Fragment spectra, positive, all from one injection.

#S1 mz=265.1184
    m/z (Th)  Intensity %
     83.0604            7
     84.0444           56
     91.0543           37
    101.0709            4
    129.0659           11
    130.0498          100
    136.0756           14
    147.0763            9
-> Putatively Phenylacetylglutamine (C13H16N2O4, [M+H]+): NC(=O)CCC(NC(=O)Cc1ccccc1)C(=O)O. (Organic acids and derivatives > Carboxylic acids and derivatives). Retention 5.6 min. Energy setting: 35.
Peak formulas, by exact mass: 83.0604: C4H7N2+; 84.0444: C4H6NO+; 91.0543: C7H7+ benzyl/tropylium; 101.0709: C4H9N2O+; 129.0659: C5H9N2O2+; 130.0498: C5H8NO3+ from *C(CCC(N)=O)C(=O)O; 136.0756: C8H10NO+ from *NC(=O)Cc1ccccc1; 147.0763: C5H11N2O3+ from *NC(CCC(N)=O)C(=O)O

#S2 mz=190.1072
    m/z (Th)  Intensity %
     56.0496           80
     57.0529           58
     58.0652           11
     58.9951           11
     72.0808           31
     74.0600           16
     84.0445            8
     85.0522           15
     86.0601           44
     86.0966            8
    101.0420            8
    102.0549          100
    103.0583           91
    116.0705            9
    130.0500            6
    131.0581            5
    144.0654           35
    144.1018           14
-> Ion formula C8H16NO4+; adduct and structure open. Class: Carboxylic acids and derivatives. Retention 5.7 min. Energy setting: 35.
Peak formulas, by exact mass: 56.0496: C3H6N+; 58.0652: C3H8N+; 72.0808: C4H10N+; 74.0600: C3H8NO+; 84.0445: C4H6NO+; 86.0601: C4H8NO+; 86.0966: C5H12N+; 102.0549: C4H8NO2+; 116.0705: C5H10NO2+; 130.0500: C5H8NO3+; 144.0654: C6H10NO3+; 144.1018: C7H14NO2+

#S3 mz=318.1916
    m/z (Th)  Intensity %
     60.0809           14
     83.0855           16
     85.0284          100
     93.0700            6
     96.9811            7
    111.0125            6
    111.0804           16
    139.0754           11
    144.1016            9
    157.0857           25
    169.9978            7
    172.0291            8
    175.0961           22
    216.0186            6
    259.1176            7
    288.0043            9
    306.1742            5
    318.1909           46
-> [M+H]+ of CAR 8:1;O2, C15H27NO6 (rule-based lipid annotation). Retention 5.6 min. Energy setting: 35.
Peak formulas, by exact mass: 60.0809: C3H10N+; 83.0855: C6H11+; 85.0284: C4H5O2+; 93.0700: C7H9+; 111.0804: C7H11O+; 139.0754: C8H11O2+; 144.1016: C7H14NO2+; 157.0857: C8H13O3+; 175.0961: C8H15O4+; 259.1176: C12H19O6+; 318.1909: C15H28NO6+ (precursor)

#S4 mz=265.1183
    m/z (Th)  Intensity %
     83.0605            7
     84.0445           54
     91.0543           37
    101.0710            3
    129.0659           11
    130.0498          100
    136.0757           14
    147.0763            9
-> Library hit: Phenylacetylglutamine; C13H16N2O4; [M+H]+; NC(=O)CCC(NC(=O)Cc1ccccc1)C(=O)O. Compound class: Organic acids and derivatives > Carboxylic acids and derivatives. Retention 5.6 min. Energy setting: 35.
Peak formulas, by exact mass: 83.0605: C4H7N2+; 84.0445: C4H6NO+; 91.0543: C7H7+ benzyl/tropylium; 101.0710: C4H9N2O+; 129.0659: C5H9N2O2+; 130.0498: C5H8NO3+ from *C(CCC(N)=O)C(=O)O; 136.0757: C8H10NO+ from *NC(=O)Cc1ccccc1; 147.0763: C5H11N2O3+ from *NC(CCC(N)=O)C(=O)O

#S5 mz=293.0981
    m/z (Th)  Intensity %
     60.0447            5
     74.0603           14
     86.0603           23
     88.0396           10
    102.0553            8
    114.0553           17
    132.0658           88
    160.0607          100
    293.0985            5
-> [M+H]+ of EDTA (C10H16N2O8); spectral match. O=C(O)CN(CCN(CC(=O)O)CC(=O)O)CC(=O)O. Belongs to Organic acids and derivatives > Carboxylic acids and derivatives. Retention 5.7 min. Energy setting: 35.
Peak formulas, by exact mass: 60.0447: C2H6NO+; 74.0603: C3H8NO+; 86.0603: C4H8NO+; 88.0396: C3H6NO2+; 102.0553: C4H8NO2+; 114.0553: C5H8NO2+; 132.0658: C5H10NO3+; 160.0607: C6H10NO4+ from *CCN(CC(=O)O)CC(=O)O; 293.0985: C10H17N2O8+ (precursor)

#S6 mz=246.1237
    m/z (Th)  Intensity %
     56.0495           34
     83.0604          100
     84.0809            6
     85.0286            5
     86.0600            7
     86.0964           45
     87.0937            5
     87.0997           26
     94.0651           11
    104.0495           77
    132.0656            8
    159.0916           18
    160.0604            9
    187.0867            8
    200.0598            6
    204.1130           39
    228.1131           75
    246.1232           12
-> Formula C13H15N3O2, ion [M+H]+. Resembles 4-Acetamidoantipyrine (CC(=O)Nc1c(C)n(C)n(-c2ccccc2)c1=O) but not peak for peak; possibly an isomer. Belongs to Organoheterocyclic compounds / Azoles. Retention 5.7 min. Energy setting: 35.
Peak formulas, by exact mass: 56.0495: C3H6N+; 83.0604: C4H7N2+; 94.0651: C6H8N+; 104.0495: C7H6N+; 159.0916: C10H11N2+; 187.0867: C11H11N2O+; 204.1130: C11H14N3O+; 228.1131: C13H14N3O+; 246.1232: C13H16N3O2+ (precursor)

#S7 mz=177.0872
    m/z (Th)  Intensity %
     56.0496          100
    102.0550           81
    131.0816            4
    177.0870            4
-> Ion C6H13N2O4+, likely [M+H]+ of C6H12N2O4; structure open. Class: Carboxylic acids and derivatives. Retention 5.5 min. Energy setting: 35.
Peak formulas, by exact mass: 56.0496: C3H6N+; 102.0550: C4H8NO2+; 131.0816: C5H11N2O2+; 177.0870: C6H13N2O4+ (precursor)
Ranked candidates for C6H12N2O4 [M+H]+: Ethylenediaminediacetic acid, O=C(O)CNCCNCC(=O)O (57%); 2-[2-aminoethyl(carboxymethyl)amino]acetic acid, NCCN(CC(=O)O)CC(=O)O (11%); something else (32%)

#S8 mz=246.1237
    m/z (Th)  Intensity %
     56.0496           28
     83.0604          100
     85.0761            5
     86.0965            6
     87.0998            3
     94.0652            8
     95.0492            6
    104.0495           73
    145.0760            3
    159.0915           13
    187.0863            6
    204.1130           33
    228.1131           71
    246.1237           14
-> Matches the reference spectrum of 4-Acetamidoantipyrine. Formula C13H15N3O2, ion [M+H]+, structure CC(=O)Nc1c(C)n(C)n(-c2ccccc2)c1=O. (Organoheterocyclic compounds / Azoles). Retention 5.7 min. Energy setting: 35.
Peak formulas, by exact mass: 56.0496: C3H6N+; 83.0604: C4H7N2+; 85.0761: C4H9N2+; 94.0652: C6H8N+; 104.0495: C7H6N+; 145.0760: C9H9N2+; 159.0915: C10H11N2+; 187.0863: C11H11N2O+ from *c1c(C)n(C)n(-c2ccccc2)c1=O; 204.1130: C11H14N3O+; 228.1131: C13H14N3O+; 246.1237: C13H16N3O2+ (precursor)

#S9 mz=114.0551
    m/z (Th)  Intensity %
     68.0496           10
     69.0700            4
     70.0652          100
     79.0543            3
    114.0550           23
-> Ion formula C5H8NO2+; adduct and structure open. Retention 5.5 min. Energy setting: 35.
Peak formulas, by exact mass: 68.0496: C4H6N+; 70.0652: C4H8N+; 114.0550: C5H8NO2+ (precursor)

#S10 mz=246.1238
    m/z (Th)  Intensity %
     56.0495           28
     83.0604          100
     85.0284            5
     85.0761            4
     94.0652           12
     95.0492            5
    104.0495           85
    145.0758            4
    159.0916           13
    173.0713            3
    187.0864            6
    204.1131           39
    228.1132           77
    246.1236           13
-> Neutral formula C13H15N3O2 ([M+H]+); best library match 4-Acetamidoantipyrine, SMILES c1(=O)c(NC(C)=O)c(C)n(C)n1-c1ccccc1. Class: Organoheterocyclic compounds / Azoles. Retention 5.5 min. Energy setting: 35.
Peak formulas, by exact mass: 56.0495: C3H6N+; 83.0604: C4H7N2+; 85.0761: C4H9N2+; 94.0652: C6H8N+; 104.0495: C7H6N+; 145.0758: C9H9N2+; 159.0916: C10H11N2+; 173.0713: C10H9N2O+; 187.0864: C11H11N2O+ from *c1c(C)n(C)n(-c2ccccc2)c1=O; 204.1131: C11H14N3O+; 228.1132: C13H14N3O+; 246.1236: C13H16N3O2+ (precursor)

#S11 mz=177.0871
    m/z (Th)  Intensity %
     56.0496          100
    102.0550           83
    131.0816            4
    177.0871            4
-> Ion C6H13N2O4+, likely [M+H]+ of C6H12N2O4; structure open. Class: Carboxylic acids and derivatives. Retention 5.7 min. Energy setting: 35.
Peak formulas, by exact mass: 56.0496: C3H6N+; 102.0550: C4H8NO2+; 177.0871: C6H13N2O4+ (precursor)
Ranked candidates for C6H12N2O4 [M+H]+: Ethylenediaminediacetic acid, O=C(O)CNCCNCC(=O)O (57%); 2-[2-aminoethyl(carboxymethyl)amino]acetic acid, NCCN(CC(=O)O)CC(=O)O (11%); something else (32%)

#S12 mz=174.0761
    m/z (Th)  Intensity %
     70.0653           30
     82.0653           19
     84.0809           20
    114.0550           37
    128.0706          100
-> Ion C7H12NO4+, likely [M+H]+ of C7H11NO4; structure open. Retention 5.5 min. Energy setting: 35.
Peak formulas, by exact mass: 70.0653: C4H8N+; 82.0653: C5H8N+; 84.0809: C5H10N+; 114.0550: C5H8NO2+; 128.0706: C6H10NO2+

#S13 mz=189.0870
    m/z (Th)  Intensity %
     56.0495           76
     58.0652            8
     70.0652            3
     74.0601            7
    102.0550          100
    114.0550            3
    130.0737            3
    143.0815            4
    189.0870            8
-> Ion formula C7H13N2O4+; adduct and structure open. Class: Carboxylic acids and derivatives. May be an in-source fragment. Retention 5.6 min. Energy setting: 35.
Peak formulas, by exact mass: 56.0495: C3H6N+; 58.0652: C3H8N+; 74.0601: C3H8NO+; 102.0550: C4H8NO2+; 189.0870: C7H13N2O4+ (precursor)

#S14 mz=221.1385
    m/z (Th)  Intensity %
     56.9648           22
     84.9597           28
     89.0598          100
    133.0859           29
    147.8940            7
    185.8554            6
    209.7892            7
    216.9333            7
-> Ion formula C10H21O5+; adduct and structure open. This ion alone may not settle the call. Retention 5.7 min. Energy setting: 35.
Peak formulas, by exact mass: 89.0598: C4H9O2+; 133.0859: C6H13O3+

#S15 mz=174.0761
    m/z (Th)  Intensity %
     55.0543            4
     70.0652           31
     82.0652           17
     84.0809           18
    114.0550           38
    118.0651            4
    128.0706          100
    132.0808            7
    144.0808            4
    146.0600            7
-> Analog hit: 3-hydroxypropionyl proline | O=C(O)C1CCCN1C(=O)CCO | [M+H]+ | delta -14.0157 | -CH2. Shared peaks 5, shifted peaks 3. That gives C7H11NO4 ([M+H]+). Reads as one CH2 fewer (demethylated form or lower homolog). Treat the relationship as a lead only. Retention 5.5 min. Energy setting: 35.
Peak formulas, by exact mass: 70.0652: C4H8N+; 84.0809: C5H10N+; 114.0550: C5H8NO2+; 128.0706: C6H10NO2+

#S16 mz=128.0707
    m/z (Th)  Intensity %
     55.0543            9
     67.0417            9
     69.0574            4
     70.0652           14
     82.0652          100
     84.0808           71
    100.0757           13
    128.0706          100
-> Ion formula C6H10NO2+; adduct and structure open. Retention 5.5 min. Energy setting: 35.
Peak formulas, by exact mass: 55.0543: C4H7+; 70.0652: C4H8N+; 82.0652: C5H8N+; 84.0808: C5H10N+; 100.0757: C5H10NO+; 128.0706: C6H10NO2+ (precursor)

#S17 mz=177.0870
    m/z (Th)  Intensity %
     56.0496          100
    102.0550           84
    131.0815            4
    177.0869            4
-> Ion C6H13N2O4+, likely [M+H]+ of C6H12N2O4; structure open. Class: Carboxylic acids and derivatives. Retention 5.6 min. Energy setting: 35.
Peak formulas, by exact mass: 56.0496: C3H6N+; 102.0550: C4H8NO2+; 177.0869: C6H13N2O4+ (precursor)
Ranked candidates for C6H12N2O4 [M+H]+: Ethylenediaminediacetic acid, O=C(O)CNCCNCC(=O)O (57%); 2-[2-aminoethyl(carboxymethyl)amino]acetic acid, NCCN(CC(=O)O)CC(=O)O (11%); something else (32%)

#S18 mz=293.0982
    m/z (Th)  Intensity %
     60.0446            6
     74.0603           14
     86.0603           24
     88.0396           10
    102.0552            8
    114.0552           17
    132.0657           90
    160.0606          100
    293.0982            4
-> Putatively EDTA (C10H16N2O8, [M+H]+): O=C(O)CN(CCN(CC(=O)O)CC(=O)O)CC(=O)O. (Carboxylic acids and derivatives). Retention 5.6 min. Energy setting: 35.
Peak formulas, by exact mass: 60.0446: C2H6NO+; 74.0603: C3H8NO+; 86.0603: C4H8NO+; 88.0396: C3H6NO2+; 102.0552: C4H8NO2+; 114.0552: C5H8NO2+; 132.0657: C5H10NO3+; 160.0606: C6H10NO4+ from *CCN(CC(=O)O)CC(=O)O; 293.0982: C10H17N2O8+ (precursor)

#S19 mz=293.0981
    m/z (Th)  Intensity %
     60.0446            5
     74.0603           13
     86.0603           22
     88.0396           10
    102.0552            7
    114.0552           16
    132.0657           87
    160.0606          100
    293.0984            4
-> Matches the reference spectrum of EDTA. Formula C10H16N2O8, ion [M+H]+, structure O=C(O)CN(CCN(CC(=O)O)CC(=O)O)CC(=O)O. Compound class: Carboxylic acids and derivatives. Retention 5.6 min. Energy setting: 35.
Peak formulas, by exact mass: 60.0446: C2H6NO+; 74.0603: C3H8NO+; 86.0603: C4H8NO+; 88.0396: C3H6NO2+; 102.0552: C4H8NO2+; 114.0552: C5H8NO2+; 132.0657: C5H10NO3+; 160.0606: C6H10NO4+ from *CCN(CC(=O)O)CC(=O)O; 293.0984: C10H17N2O8+ (precursor)

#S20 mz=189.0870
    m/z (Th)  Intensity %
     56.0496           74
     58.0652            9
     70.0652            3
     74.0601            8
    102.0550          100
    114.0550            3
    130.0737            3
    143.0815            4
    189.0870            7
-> Ion formula C7H13N2O4+; adduct and structure open. Class: Carboxylic acids and derivatives. May be an in-source fragment. Retention 5.6 min. Energy setting: 35.
Peak formulas, by exact mass: 56.0496: C3H6N+; 58.0652: C3H8N+; 74.0601: C3H8NO+; 102.0550: C4H8NO2+; 189.0870: C7H13N2O4+ (precursor)

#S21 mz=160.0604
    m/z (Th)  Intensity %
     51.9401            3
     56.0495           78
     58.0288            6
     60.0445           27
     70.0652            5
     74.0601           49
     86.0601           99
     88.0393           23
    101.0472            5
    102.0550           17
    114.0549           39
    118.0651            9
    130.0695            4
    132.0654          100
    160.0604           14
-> Ion formula C6H10NO4+; adduct and structure open. Class: Carboxylic acids and derivatives. May be an in-source fragment. Retention 5.6 min. Energy setting: 35.
Peak formulas, by exact mass: 56.0495: C3H6N+; 58.0288: C2H4NO+; 60.0445: C2H6NO+; 70.0652: C4H8N+; 74.0601: C3H8NO+; 86.0601: C4H8NO+; 88.0393: C3H6NO2+; 102.0550: C4H8NO2+; 114.0549: C5H8NO2+; 132.0654: C5H10NO3+; 160.0604: C6H10NO4+ (precursor)

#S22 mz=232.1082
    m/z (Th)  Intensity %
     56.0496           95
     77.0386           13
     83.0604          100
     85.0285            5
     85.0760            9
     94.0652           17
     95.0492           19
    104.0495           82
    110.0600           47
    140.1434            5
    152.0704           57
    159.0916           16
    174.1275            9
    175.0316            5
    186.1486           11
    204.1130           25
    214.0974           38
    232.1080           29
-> [M+H]+ of C12H13N3O2. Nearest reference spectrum 4-Formylaminoantipyrine, O=c1c(NC=O)c(C)n(C)n1-c1ccccc1; the fit is partial, so an isomer is as likely. Belongs to Organoheterocyclic compounds / Azoles. Retention 5.5 min. Energy setting: 35.
Peak formulas, by exact mass: 56.0496: C3H6N+; 77.0386: C6H5+; 83.0604: C4H7N2+; 85.0760: C4H9N2+; 94.0652: C6H8N+; 104.0495: C7H6N+; 159.0916: C10H11N2+; 204.1130: C11H14N3O+; 214.0974: C12H12N3O+; 232.1080: C12H14N3O2+ (precursor)

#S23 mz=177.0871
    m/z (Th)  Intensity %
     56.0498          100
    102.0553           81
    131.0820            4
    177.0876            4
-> Ion C6H13N2O4+, likely [M+H]+ of C6H12N2O4; structure open. Class: Carboxylic acids and derivatives. Retention 5.6 min. Energy setting: 35.
Peak formulas, by exact mass: 56.0498: C3H6N+; 102.0553: C4H8NO2+; 177.0876: C6H13N2O4+ (precursor)
Ranked candidates for C6H12N2O4 [M+H]+: Ethylenediaminediacetic acid, O=C(O)CNCCNCC(=O)O (57%); 2-[2-aminoethyl(carboxymethyl)amino]acetic acid, NCCN(CC(=O)O)CC(=O)O (11%); something else (32%)

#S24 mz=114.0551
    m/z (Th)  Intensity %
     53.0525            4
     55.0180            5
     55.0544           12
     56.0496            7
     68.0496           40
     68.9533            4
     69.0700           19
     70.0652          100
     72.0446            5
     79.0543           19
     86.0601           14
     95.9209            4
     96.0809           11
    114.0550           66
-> Ion C5H8NO2+, likely [M+H]+ of C5H7NO2; structure open. Class: Carboxylic acids and derivatives. Retention 5.6 min. Energy setting: 35.
Peak formulas, by exact mass: 55.0180: C3H3O+; 55.0544: C4H7+; 56.0496: C3H6N+; 68.0496: C4H6N+; 70.0652: C4H8N+; 72.0446: C3H6NO+; 86.0601: C4H8NO+; 114.0550: C5H8NO2+ (precursor)
Ranked candidates for C5H7NO2 [M+H]+: 3,4-Dihydro-2H-pyrrole-5-carboxylic acid, O=C(O)C1=NCCC1 (25%); something else (75%)

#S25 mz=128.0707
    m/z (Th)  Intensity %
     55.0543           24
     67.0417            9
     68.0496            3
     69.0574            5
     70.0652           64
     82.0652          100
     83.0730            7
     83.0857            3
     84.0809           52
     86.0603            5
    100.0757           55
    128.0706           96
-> Ion formula C6H10NO2+; adduct and structure open. Retention 5.5 min. Energy setting: 35.
Peak formulas, by exact mass: 55.0543: C4H7+; 70.0652: C4H8N+; 82.0652: C5H8N+; 84.0809: C5H10N+; 86.0603: C4H8NO+; 100.0757: C5H10NO+; 128.0706: C6H10NO2+ (precursor)

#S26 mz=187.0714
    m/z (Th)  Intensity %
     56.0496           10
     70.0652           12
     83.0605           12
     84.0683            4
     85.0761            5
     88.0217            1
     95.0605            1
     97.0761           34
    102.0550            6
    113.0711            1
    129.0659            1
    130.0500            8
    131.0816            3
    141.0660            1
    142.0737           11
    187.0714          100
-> Ion formula C7H11N2O4+; adduct and structure open. Class: Carboxylic acids and derivatives. Retention 5.7 min. Energy setting: 35.
Peak formulas, by exact mass: 56.0496: C3H6N+; 70.0652: C4H8N+; 83.0605: C4H7N2+; 85.0761: C4H9N2+; 97.0761: C5H9N2+; 102.0550: C4H8NO2+; 113.0711: C5H9N2O+; 130.0500: C5H8NO3+; 131.0816: C5H11N2O2+; 187.0714: C7H11N2O4+ (precursor)

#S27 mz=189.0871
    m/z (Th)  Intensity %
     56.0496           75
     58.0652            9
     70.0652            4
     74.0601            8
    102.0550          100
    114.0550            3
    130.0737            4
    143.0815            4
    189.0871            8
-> Ion formula C7H13N2O4+; adduct and structure open. Class: Carboxylic acids and derivatives. May be an in-source fragment. Retention 5.7 min. Energy setting: 35.
Peak formulas, by exact mass: 56.0496: C3H6N+; 58.0652: C3H8N+; 70.0652: C4H8N+; 74.0601: C3H8NO+; 102.0550: C4H8NO2+; 189.0871: C7H13N2O4+ (precursor)

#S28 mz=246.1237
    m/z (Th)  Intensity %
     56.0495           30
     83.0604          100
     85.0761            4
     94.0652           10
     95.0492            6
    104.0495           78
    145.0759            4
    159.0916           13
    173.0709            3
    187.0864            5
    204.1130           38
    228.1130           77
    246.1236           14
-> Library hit: 4-Acetamidoantipyrine; C13H15N3O2; [M+H]+; CC(=O)Nc1c(C)n(C)n(-c2ccccc2)c1=O. Compound class: Organoheterocyclic compounds > Azoles. Retention 5.6 min. Energy setting: 35.
Peak formulas, by exact mass: 56.0495: C3H6N+; 83.0604: C4H7N2+; 85.0761: C4H9N2+; 94.0652: C6H8N+; 104.0495: C7H6N+; 145.0759: C9H9N2+; 159.0916: C10H11N2+; 173.0709: C10H9N2O+; 187.0864: C11H11N2O+ from *c1c(C)n(C)n(-c2ccccc2)c1=O; 204.1130: C11H14N3O+; 228.1130: C13H14N3O+; 246.1236: C13H16N3O2+ (precursor)

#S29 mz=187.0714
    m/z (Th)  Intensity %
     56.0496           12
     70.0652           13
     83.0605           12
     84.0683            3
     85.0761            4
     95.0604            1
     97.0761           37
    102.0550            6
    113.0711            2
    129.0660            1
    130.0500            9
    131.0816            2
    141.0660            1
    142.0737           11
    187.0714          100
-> Ion formula C7H11N2O4+; adduct and structure open. Class: Carboxylic acids and derivatives. Retention 5.6 min. Energy setting: 35.
Peak formulas, by exact mass: 56.0496: C3H6N+; 70.0652: C4H8N+; 83.0605: C4H7N2+; 85.0761: C4H9N2+; 97.0761: C5H9N2+; 102.0550: C4H8NO2+; 113.0711: C5H9N2O+; 130.0500: C5H8NO3+; 131.0816: C5H11N2O2+; 187.0714: C7H11N2O4+ (precursor)

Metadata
Mass spectrometer: Thermo Orbitrap ID-X tribrid
Sample: run type: pooled QC; material: Blood (plasma); chromatography: Reversed phase; Thermo Accucore C18 (100 2.1mm, 2.6um)
Dataset: Metabolomics of COVID patients
